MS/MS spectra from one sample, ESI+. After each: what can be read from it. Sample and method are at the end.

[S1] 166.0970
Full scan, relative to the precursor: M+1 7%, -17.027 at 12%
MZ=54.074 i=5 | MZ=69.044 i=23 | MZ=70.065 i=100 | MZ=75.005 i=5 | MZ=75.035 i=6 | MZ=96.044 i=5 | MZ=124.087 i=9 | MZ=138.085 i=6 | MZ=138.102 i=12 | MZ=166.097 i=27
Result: The ion is C8H12N3O+. Observed at 226 s. Collision energy 35.
Peaks: 69.044: C3H5N2+ loss of C5H7NO; 70.065: C4H8N+ loss of C4H4N2O; 96.044: C5H6NO+ loss of C3H6N2; 124.087: C6H10N3+ loss of C2H2O; 138.102: C7H12N3+ loss of CO; 166.097: C8H12N3O+ precursor

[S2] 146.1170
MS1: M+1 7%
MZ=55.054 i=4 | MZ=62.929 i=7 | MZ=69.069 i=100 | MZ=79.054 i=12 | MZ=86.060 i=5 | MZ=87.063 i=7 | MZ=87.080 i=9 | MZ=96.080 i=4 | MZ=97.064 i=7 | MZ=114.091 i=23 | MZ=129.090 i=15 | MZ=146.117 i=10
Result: The ion is C7H16NO2+. Observed at 236 s. Collision energy 35.
Peaks: 55.054: C4H7+ loss of C3H9NO2; 69.069: C5H9+ loss of C2H7NO2; 79.054: C6H7+ loss of CH9NO2; 86.060: C4H8NO+ loss of C3H8O; 87.080: C5H11O+ loss of C2H5NO; 96.080: C6H10N+ loss of CH6O2; 97.064: C6H9O+ loss of CH7NO; 114.091: C6H12NO+ loss of CH4O; 129.090: C7H13O2+ loss of NH3; 146.117: C7H16NO2+ precursor

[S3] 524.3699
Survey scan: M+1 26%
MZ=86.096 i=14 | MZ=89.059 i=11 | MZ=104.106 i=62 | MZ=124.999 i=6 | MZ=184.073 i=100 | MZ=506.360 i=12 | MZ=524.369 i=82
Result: Fragments are those of a lysophosphatidylcholine. Mass fits LPC 18:0, C26H54NO7P, as [M+H]+. The spectrum gives chain length, not branching or attachment site. Observed at 235 s. Collision energy 35.
Peaks: 86.096: C5H12N+; 104.106: C5H14NO+; 124.999: C2H6O4P+; 184.073: C5H15NO4P+; 506.360: C26H53NO6P+ loss of H2O; 524.369: C26H55NO7P+ precursor

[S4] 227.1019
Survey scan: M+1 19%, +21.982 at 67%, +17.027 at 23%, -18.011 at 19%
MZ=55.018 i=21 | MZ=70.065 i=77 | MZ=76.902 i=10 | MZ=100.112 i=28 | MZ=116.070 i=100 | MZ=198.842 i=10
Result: Likely formula C10H14N2O4 ([M+H]+, ion C10H15N2O4+). Likely class: Carboxylic acids and derivatives. Observed at 228 s. Collision energy 35.
Chance of each structure for C10H14N2O4 [M+H]+: 0.16 C=CC(=O)NCC(=O)N1CCCC1C(=O)O (in silico); 0.06 CC1NC(C(=O)N2CCCC2C(=O)O)=CO1; 0.78 something else
Peaks: 55.018: C3H3O+; 70.065: C4H8N+; 116.070: C5H10NO2+

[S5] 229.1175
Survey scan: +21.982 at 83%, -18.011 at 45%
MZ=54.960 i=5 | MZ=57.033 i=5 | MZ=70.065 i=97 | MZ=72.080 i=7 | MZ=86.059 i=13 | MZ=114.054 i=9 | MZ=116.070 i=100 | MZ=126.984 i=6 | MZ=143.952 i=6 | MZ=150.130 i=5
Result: Likely formula C10H16N2O4 ([M+H]+, ion C10H17N2O4+). Likely class: Carboxylic acids and derivatives. Observed at 232 s. Collision energy 35.
Chance of each structure for C10H16N2O4 [M+H]+: 0.22 1-[2-(propanoylamino)acetyl]pyrrolidine-2-carboxylic acid, CCC(=O)NCC(=O)N1CCCC1C(=O)O (in silico); 0.78 something else
Peaks: 57.033: C3H5O+; 70.065: C4H8N+; 72.080: C4H10N+; 86.059: C4H8NO+; 114.054: C5H8NO2+; 116.070: C5H10NO2+

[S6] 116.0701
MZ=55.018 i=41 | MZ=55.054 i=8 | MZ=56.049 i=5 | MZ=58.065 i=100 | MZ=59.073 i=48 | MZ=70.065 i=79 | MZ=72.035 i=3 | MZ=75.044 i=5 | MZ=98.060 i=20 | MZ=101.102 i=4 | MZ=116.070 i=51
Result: The ion is C5H10NO2+. May be an in-source fragment. Observed at 225 s. Collision energy 35.
Peaks: 55.018: C3H3O+ loss of C2H7NO; 55.054: C4H7+ loss of CH3NO2; 56.049: C3H6N+ loss of C2H4O2; 58.065: C3H8N+ loss of C2H2O2; 70.065: C4H8N+ loss of CH2O2; 75.044: C3H7O2+ loss of C2H3N; 98.060: C5H8NO+ loss of H2O; 116.070: C5H10NO2+ precursor

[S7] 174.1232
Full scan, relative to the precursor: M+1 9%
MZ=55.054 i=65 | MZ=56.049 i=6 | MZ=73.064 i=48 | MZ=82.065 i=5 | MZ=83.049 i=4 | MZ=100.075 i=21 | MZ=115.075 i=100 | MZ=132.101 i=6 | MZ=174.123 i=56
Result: Likely formula C7H15N3O2 ([M+H]+, ion C7H16N3O2+). Observed at 227 s. Collision energy 35.
Peaks: 55.054: C4H7+; 56.049: C3H6N+; 73.064: C4H9O+; 82.065: C5H8N+ loss of C2H8N2O2; 83.049: C5H7O+ loss of C2H9N3O; 100.075: C5H10NO+ loss of C2H6N2O; 115.075: C6H11O2+ loss of CH5N3; 132.101: C6H14NO2+ loss of CH2N2; 174.123: C7H16N3O2+ precursor

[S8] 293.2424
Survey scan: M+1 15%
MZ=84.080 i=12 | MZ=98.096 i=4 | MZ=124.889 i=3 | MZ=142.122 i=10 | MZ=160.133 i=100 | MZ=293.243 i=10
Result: Best structure, with high confidence: Edetol, CC(O)CN(CCN(CC(C)O)CC(C)O)CC(C)O (C14H32N2O4, [M+H]+). Likely class: Organonitrogen compounds. Observed at 231 s. Collision energy 35.
Chance of each structure for C14H32N2O4 [M+H]+: 0.94 Edetol, CC(O)CN(CCN(CC(C)O)CC(C)O)CC(C)O; 0.06 something else
Peaks: 84.080: C5H10N+; 142.122: C8H16NO+; 160.133: C8H18NO2+; 293.243: C14H33N2O4+ precursor

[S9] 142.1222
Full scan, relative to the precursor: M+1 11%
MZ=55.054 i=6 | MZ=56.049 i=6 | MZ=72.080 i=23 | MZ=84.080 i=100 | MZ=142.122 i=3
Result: The ion is C8H16NO+. May be an in-source fragment. Observed at 228 s. Collision energy 35.
Peaks: 55.054: C4H7+ loss of C4H9NO; 56.049: C3H6N+ loss of C5H10O; 72.080: C4H10N+ loss of C4H6O; 84.080: C5H10N+ loss of C3H6O; 142.122: C8H16NO+ precursor

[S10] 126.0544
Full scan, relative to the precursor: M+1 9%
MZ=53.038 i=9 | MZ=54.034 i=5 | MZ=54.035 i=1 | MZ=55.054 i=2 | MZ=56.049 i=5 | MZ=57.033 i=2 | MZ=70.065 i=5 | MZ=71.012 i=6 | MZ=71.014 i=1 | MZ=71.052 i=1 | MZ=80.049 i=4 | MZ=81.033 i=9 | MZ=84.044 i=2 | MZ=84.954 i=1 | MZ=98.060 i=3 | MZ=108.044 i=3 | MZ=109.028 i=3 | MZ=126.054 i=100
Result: The ion is C6H8NO2+. May be an in-source fragment. Observed at 225 s. Collision energy 35.
Peaks: 53.038: C4H5+ loss of C2H3NO2; 54.034: C3H4N+ loss of C3H4O2; 55.054: C4H7+ loss of C2HNO2; 56.049: C3H6N+ loss of C3H2O2; 57.033: C3H5O+ loss of C3H3NO; 70.065: C4H8N+ loss of C2O2; 71.012: C3H3O2+ loss of C3H5N; 80.049: C5H6N+ loss of CH2O2; 81.033: C5H5O+ loss of CH3NO; 84.044: C4H6NO+ loss of C2H2O; 98.060: C5H8NO+ loss of CO; 108.044: C6H6NO+ loss of H2O; 109.028: C6H5O2+ loss of NH3; 126.054: C6H8NO2+ precursor

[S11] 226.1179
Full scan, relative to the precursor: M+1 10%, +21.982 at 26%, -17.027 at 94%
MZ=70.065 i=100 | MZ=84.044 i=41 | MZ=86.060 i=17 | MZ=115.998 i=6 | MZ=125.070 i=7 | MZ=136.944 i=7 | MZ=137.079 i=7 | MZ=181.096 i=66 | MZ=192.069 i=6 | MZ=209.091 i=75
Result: Likely formula C10H15N3O3 ([M+H]+, ion C10H16N3O3+). Observed at 233 s. Collision energy 35.
Chance of each structure for C10H15N3O3 [M+H]+: 0.20 NC(=O)CCC1NC(=O)C2CCCN2C1=O (in silico); 0.04 NC(=O)C1CCC(=O)N2CCCC2C(=O)N1; 0.03 NC(=O)C1CCCN1C(=O)C1CCC(=O)N1; 0.73 something else
Peaks: 70.065: C4H8N+; 84.044: C4H6NO+; 86.060: C4H8NO+; 125.070: C6H9N2O+; 181.096: C9H13N2O2+ loss of CH3NO; 209.091: C10H13N2O3+ loss of NH3

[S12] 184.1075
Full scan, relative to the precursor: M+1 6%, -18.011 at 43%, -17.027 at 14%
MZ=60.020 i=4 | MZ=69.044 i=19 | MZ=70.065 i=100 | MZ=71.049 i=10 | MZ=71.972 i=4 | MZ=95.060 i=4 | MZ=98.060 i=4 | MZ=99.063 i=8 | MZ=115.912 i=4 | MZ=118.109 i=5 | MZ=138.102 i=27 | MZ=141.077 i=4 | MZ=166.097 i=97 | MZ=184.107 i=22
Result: The ion is C8H14N3O2+. Observed at 233 s. Collision energy 35.
Peaks: 69.044: C3H5N2+; 70.065: C4H8N+; 71.049: C4H7O+; 95.060: C5H7N2+ loss of C3H7NO2; 98.060: C5H8NO+ loss of C3H6N2O; 138.102: C7H12N3+ loss of CH2O2; 166.097: C8H12N3O+ loss of H2O; 184.107: C8H14N3O2+ precursor

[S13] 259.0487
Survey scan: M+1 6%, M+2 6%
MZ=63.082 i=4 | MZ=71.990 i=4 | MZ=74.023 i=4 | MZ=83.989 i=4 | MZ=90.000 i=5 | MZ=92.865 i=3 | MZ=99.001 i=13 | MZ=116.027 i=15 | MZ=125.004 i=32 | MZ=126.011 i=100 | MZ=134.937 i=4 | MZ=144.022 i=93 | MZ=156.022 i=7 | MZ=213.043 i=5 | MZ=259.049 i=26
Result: Likely formula C8H10N4O4S ([M+H]+, ion C8H11N4O4S+). Observed at 227 s. Collision energy 35.
Chance of each structure for C8H10N4O4S [M+H]+: 0.20 CON=C(C(=O)NCC(=O)O)c1csc(N)n1 (in silico); 0.04 Nc1nc(C(C=O)=NOCC(N)C(=O)O)cs1; 0.76 something else
Peaks: 71.990: C2H2NS+; 90.000: C2H4NOS+; 99.001: C3H3N2S+; 116.027: C3H6N3S+; 125.004: C4H3N3S+•; 126.011: C4H4N3S+; 144.022: C4H6N3OS+; 156.022: C5H6N3OS+; 213.043: C7H9N4O2S+ loss of CH2O2; 259.049: C8H11N4O4S+ precursor

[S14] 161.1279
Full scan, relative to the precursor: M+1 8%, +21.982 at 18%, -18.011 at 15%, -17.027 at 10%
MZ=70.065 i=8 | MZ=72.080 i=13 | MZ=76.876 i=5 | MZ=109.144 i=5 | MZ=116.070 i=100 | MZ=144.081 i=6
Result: The ion is C7H17N2O2+. Likely class: Carboxylic acids and derivatives. Observed at 232 s. Collision energy 35.
Peaks: 70.065: C4H8N+ loss of C3H9NO2; 72.080: C4H10N+ loss of C3H7NO2; 116.070: C5H10NO2+ loss of C2H7N

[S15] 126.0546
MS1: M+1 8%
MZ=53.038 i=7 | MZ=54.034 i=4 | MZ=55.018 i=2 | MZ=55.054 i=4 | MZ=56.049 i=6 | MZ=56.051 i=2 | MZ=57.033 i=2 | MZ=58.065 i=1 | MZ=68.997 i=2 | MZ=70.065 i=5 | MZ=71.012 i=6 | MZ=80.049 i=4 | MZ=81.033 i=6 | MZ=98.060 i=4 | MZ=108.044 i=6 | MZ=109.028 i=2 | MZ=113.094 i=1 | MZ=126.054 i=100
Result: Likely formula C6H7NO2 ([M+H]+, ion C6H8NO2+). Observed at 232 s. Collision energy 35.
Chance of each structure for C6H7NO2 [M+H]+: 0.06 2-methyl-4H-1,4-oxazepin-5-one, CC1=CNC(=O)C=CO1; 0.04 Cc1occc(=O)c1N (in silico); 0.03 Cc1c(N)occc1=O (in silico); 0.87 something else
Peaks: 53.038: C4H5+ loss of C2H3NO2; 54.034: C3H4N+ loss of C3H4O2; 55.018: C3H3O+ loss of C3H5NO; 55.054: C4H7+ loss of C2HNO2; 56.049: C3H6N+ loss of C3H2O2; 57.033: C3H5O+ loss of C3H3NO; 68.997: C3HO2+ loss of C3H7N; 70.065: C4H8N+ loss of C2O2; 71.012: C3H3O2+ loss of C3H5N; 80.049: C5H6N+ loss of CH2O2; 81.033: C5H5O+ loss of CH3NO; 98.060: C5H8NO+ loss of CO; 108.044: C6H6NO+ loss of H2O; 109.028: C6H5O2+ loss of NH3; 126.054: C6H8NO2+ precursor

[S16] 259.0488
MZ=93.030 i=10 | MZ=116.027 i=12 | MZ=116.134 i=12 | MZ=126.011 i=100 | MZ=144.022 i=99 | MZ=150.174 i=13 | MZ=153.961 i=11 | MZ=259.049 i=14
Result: Likely formula C8H10N4O4S ([M+H]+, ion C8H11N4O4S+). Observed at 230 s. Collision energy 35.
Chance of each structure for C8H10N4O4S [M+H]+: 0.20 CON=C(C(=O)NCC(=O)O)c1csc(N)n1 (in silico); 0.04 Nc1nc(C(C=O)=NOCC(N)C(=O)O)cs1; 0.76 something else
Peaks: 116.027: C3H6N3S+; 126.011: C4H4N3S+; 144.022: C4H6N3OS+; 259.049: C8H11N4O4S+ precursor

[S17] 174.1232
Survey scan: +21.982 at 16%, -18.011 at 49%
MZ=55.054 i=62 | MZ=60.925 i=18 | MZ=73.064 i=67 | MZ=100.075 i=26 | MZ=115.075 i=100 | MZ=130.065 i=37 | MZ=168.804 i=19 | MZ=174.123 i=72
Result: Likely formula C7H15N3O2 ([M+H]+, ion C7H16N3O2+). Observed at 230 s. Collision energy 35.
Peaks: 55.054: C4H7+; 73.064: C4H9O+; 100.075: C5H10NO+ loss of C2H6N2O; 115.075: C6H11O2+ loss of CH5N3; 174.123: C7H16N3O2+ precursor

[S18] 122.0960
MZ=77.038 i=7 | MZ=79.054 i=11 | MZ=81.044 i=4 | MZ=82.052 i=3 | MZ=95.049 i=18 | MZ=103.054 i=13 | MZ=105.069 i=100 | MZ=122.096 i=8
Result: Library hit: Phenethylamine; C8H11N; [M+H]+; NCCc1ccccc1. Compound class: Benzenoids > Benzene and substituted derivatives. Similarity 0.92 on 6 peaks. Observed at 227 s. Collision energy 35.
Peaks: 77.038: C6H5+ phenyl; 79.054: C6H7+ loss of C2H5N; 105.069: C8H9+ loss of NH3; 122.096: C8H12N+ precursor

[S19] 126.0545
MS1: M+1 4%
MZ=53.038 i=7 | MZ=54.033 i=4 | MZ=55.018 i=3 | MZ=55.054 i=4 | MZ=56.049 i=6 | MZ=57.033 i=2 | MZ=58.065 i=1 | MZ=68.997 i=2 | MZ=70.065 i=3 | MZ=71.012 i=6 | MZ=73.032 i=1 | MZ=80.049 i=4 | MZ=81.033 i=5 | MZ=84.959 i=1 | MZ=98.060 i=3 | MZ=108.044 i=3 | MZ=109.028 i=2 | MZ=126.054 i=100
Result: The ion is C6H8NO2+. Observed at 228 s. Collision energy 35.
Peaks: 53.038: C4H5+ loss of C2H3NO2; 54.033: C3H4N+ loss of C3H4O2; 55.018: C3H3O+ loss of C3H5NO; 55.054: C4H7+ loss of C2HNO2; 56.049: C3H6N+ loss of C3H2O2; 57.033: C3H5O+ loss of C3H3NO; 68.997: C3HO2+ loss of C3H7N; 70.065: C4H8N+ loss of C2O2; 71.012: C3H3O2+ loss of C3H5N; 80.049: C5H6N+ loss of CH2O2; 81.033: C5H5O+ loss of CH3NO; 98.060: C5H8NO+ loss of CO; 108.044: C6H6NO+ loss of H2O; 109.028: C6H5O2+ loss of NH3; 126.054: C6H8NO2+ precursor

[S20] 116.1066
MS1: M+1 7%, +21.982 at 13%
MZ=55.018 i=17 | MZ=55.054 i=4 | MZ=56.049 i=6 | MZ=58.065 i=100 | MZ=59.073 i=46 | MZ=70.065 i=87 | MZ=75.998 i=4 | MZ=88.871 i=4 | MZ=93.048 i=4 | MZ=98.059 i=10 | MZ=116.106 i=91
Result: The ion is C6H14NO+. Observed at 227 s. Collision energy 35.
Peaks: 55.018: C3H3O+ loss of C3H11N; 55.054: C4H7+ loss of C2H7NO; 56.049: C3H6N+ loss of C3H8O; 58.065: C3H8N+ loss of C3H6O; 70.065: C4H8N+ loss of C2H6O; 116.106: C6H14NO+ precursor

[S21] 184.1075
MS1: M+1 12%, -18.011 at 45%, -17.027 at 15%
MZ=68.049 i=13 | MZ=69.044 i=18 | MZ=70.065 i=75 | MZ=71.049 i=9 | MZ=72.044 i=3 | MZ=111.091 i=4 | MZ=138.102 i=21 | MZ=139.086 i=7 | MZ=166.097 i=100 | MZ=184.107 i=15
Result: The ion is C8H14N3O2+. Observed at 226 s. Collision energy 35.
Peaks: 68.049: C4H6N+; 69.044: C3H5N2+; 70.065: C4H8N+; 71.049: C4H7O+; 138.102: C7H12N3+ loss of CH2O2; 139.086: C7H11N2O+ loss of CH3NO; 166.097: C8H12N3O+ loss of H2O; 184.107: C8H14N3O2+ precursor

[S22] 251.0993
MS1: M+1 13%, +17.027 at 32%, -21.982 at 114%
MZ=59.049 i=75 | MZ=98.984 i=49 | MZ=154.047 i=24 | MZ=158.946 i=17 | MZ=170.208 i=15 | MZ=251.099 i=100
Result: Likely formula C10H16N2O4 ([M+Na]+, ion C10H16N2NaO4+). Likely class: Carboxylic acids and derivatives. Another ion of the same compound would help confirm this. Observed at 229 s. Collision energy 35.
Peaks: 59.049: C3H7O+; 154.047: C5H9NNaO3+ loss of C5H7NO; 251.099: C10H16N2NaO4+ precursor

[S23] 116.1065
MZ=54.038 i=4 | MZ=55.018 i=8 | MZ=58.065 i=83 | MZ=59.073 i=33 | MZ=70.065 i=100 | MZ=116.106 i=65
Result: The ion is C6H14NO+. Observed at 230 s. Collision energy 35.
Chance of each structure for C6H14NO [M]+: 0.34 Acetonyltrimethylammonium, CC(=O)C[N+](C)(C)C; 0.66 something else
Peaks: 55.018: C3H3O+ loss of C3H11N; 58.065: C3H8N+ loss of C3H6O; 70.065: C4H8N+ loss of C2H6O; 116.106: C6H14NO+ precursor

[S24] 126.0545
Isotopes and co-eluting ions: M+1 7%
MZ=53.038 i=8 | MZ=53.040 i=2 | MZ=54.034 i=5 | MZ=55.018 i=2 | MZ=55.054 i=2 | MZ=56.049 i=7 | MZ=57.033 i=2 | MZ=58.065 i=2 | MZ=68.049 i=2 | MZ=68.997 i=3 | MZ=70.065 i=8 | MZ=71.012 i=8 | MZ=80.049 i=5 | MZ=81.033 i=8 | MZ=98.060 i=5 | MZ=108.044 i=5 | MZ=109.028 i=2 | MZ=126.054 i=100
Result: The ion is C6H8NO2+. Observed at 235 s. Collision energy 35.
Peaks: 53.038: C4H5+ loss of C2H3NO2; 54.034: C3H4N+ loss of C3H4O2; 55.018: C3H3O+ loss of C3H5NO; 55.054: C4H7+ loss of C2HNO2; 56.049: C3H6N+ loss of C3H2O2; 57.033: C3H5O+ loss of C3H3NO; 68.049: C4H6N+ loss of C2H2O2; 68.997: C3HO2+ loss of C3H7N; 70.065: C4H8N+ loss of C2O2; 71.012: C3H3O2+ loss of C3H5N; 80.049: C5H6N+ loss of CH2O2; 81.033: C5H5O+ loss of CH3NO; 98.060: C5H8NO+ loss of CO; 108.044: C6H6NO+ loss of H2O; 109.028: C6H5O2+ loss of NH3; 126.054: C6H8NO2+ precursor

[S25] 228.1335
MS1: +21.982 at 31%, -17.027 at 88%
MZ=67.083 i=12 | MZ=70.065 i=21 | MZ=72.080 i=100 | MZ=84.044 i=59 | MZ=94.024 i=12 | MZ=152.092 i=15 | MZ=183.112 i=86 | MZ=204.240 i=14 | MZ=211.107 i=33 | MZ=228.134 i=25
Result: Likely formula C10H17N3O3 ([M+H]+, ion C10H18N3O3+). Observed at 231 s. Collision energy 35.
Chance of each structure for C10H17N3O3 [M+H]+: 0.19 CC(C)C1NC(=O)C(CCC(N)=O)NC1=O (in silico); 0.81 something else
Peaks: 70.065: C4H8N+; 72.080: C4H10N+; 84.044: C4H6NO+; 183.112: C9H15N2O2+ loss of CH3NO; 211.107: C10H15N2O3+ loss of NH3; 228.134: C10H18N3O3+ precursor

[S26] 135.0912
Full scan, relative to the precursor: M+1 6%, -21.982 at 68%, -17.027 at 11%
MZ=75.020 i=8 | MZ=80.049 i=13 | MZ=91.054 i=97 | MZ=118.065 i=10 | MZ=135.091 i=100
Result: Likely formula C8H10N2 ([M+H]+, ion C8H11N2+). Observed at 227 s. Collision energy 35.
Chance of each structure for C8H10N2 [M+H]+: 0.46 Benzeneethanimidamide, N=C(N)Cc1ccccc1; 0.54 something else
Peaks: 80.049: C5H6N+ loss of C3H5N; 91.054: C7H7+ loss of CH4N2; 118.065: C8H8N+ loss of NH3; 135.091: C8H11N2+ precursor

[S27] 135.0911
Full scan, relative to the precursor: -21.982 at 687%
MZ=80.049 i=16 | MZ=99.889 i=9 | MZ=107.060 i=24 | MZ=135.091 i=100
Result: Likely formula C8H10N2 ([M+H]+, ion C8H11N2+). Observed at 234 s. Collision energy 35.
Chance of each structure for C8H10N2 [M+H]+: 0.16 6,7-Dihydro-5-methyl-5H-cyclopenta[b]pyrazine, CC1CCc2nccnc21; 0.84 something else
Peaks: 80.049: C5H6N+ loss of C3H5N; 107.060: C6H7N2+ loss of C2H4; 135.091: C8H11N2+ precursor

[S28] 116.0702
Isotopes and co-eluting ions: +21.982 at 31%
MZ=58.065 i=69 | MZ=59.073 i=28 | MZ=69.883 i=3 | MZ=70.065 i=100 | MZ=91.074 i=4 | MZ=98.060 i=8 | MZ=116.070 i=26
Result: The ion is C5H10NO2+. Likely class: Carboxylic acids and derivatives. May be an in-source fragment. Observed at 229 s. Collision energy 35.
Peaks: 58.065: C3H8N+ loss of C2H2O2; 70.065: C4H8N+ loss of CH2O2; 98.060: C5H8NO+ loss of H2O; 116.070: C5H10NO2+ precursor

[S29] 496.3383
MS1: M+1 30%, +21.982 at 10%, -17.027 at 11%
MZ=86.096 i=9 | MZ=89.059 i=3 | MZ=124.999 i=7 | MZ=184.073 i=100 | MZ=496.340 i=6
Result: The ion is C24H51NO7P+. Likely class: Glycerophospholipids. Observed at 234 s. Collision energy 35.
Peaks: 86.096: C5H12N+; 124.999: C2H6O4P+; 184.073: C5H15NO4P+; 496.340: C24H51NO7P+ precursor

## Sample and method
Species: Homo sapiens
Acquired on: Obitrap ID-X Tribrid
Study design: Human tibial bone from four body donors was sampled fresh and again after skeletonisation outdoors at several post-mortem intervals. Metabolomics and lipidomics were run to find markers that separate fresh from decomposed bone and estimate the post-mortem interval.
Decomposition stage: Fresh
Time: 2-10 days (fresh, pre-placement)
Method: HILIC, positive ESI, metabolomics
Material: tibial bone
Clinical group: deceased body donor
Study: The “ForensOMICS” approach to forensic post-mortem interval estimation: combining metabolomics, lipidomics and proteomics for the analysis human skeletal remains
